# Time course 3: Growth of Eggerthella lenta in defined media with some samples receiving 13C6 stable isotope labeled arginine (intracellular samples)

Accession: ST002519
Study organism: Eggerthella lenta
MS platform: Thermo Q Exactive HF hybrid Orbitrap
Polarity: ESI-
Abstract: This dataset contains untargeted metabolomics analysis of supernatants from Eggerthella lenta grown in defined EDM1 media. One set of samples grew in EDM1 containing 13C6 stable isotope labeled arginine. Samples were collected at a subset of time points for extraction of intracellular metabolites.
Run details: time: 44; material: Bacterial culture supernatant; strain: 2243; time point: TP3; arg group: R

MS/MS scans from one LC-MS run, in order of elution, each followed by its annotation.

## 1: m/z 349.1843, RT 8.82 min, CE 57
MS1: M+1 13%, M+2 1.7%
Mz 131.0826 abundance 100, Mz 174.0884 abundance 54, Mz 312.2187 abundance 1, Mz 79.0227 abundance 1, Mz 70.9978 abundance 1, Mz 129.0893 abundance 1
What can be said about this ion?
Ion formula C12H25N6O6-; adduct and structure open. Class: Carboxylic acids and derivatives. This ion alone may not settle the call.
Assigned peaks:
  m/z 131.0826 C5H11N2O2-
  m/z 174.0884 C6H12N3O3-

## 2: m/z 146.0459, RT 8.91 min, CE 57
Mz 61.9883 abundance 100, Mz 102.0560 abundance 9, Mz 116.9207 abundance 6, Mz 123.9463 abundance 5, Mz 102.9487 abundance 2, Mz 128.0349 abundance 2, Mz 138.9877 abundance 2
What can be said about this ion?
Ion formula C5H8NO4-; adduct and structure open. Class: Carboxylic acids and derivatives.
Assigned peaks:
  m/z 102.0560 C4H8NO2- loss of CO2

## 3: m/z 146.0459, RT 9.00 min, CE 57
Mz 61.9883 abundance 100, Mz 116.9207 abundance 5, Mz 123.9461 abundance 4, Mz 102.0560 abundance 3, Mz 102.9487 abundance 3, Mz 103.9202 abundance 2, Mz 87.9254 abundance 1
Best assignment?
Ion formula C5H8NO4-; adduct and structure open. Class: Carboxylic acids and derivatives.

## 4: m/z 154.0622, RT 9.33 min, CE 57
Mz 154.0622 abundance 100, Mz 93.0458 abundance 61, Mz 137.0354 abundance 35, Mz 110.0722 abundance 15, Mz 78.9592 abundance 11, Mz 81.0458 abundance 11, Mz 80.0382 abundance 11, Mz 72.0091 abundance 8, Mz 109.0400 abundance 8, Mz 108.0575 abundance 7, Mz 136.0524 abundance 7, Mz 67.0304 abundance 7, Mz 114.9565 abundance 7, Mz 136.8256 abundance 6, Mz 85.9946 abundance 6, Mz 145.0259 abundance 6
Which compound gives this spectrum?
Level 2: histidine | C6H9N3O2 | [M-H]- | NC(Cc1cnc[nH]1)C(=O)O. Belongs to Organic acids and derivatives > Carboxylic acids and derivatives.
Assigned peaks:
  m/z 67.0304 C3H3N2- loss of C3H5NO2
  m/z 72.0091 C2H2NO2- loss of C4H6N2
  m/z 80.0382 C4H4N2-•
  m/z 81.0458 C4H5N2- loss of C2H3NO2
  m/z 93.0458 C5H5N2- loss of CH3NO2
  m/z 108.0575 C5H6N3- loss of CH2O2
  m/z 109.0400 C5H5N2O- loss of CH3NO
  m/z 110.0722 C5H8N3- loss of CO2
  m/z 136.0524 C6H6N3O- loss of H2O
  m/z 137.0354 C6H5N2O2- loss of NH3
  m/z 154.0622 precursor

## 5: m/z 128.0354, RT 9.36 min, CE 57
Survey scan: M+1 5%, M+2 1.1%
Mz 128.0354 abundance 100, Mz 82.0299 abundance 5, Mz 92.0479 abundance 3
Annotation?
Ion formula C5H6NO3-; adduct and structure open.
Assigned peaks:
  m/z 82.0299 C4H4NO- loss of CH2O2
  m/z 128.0354 precursor
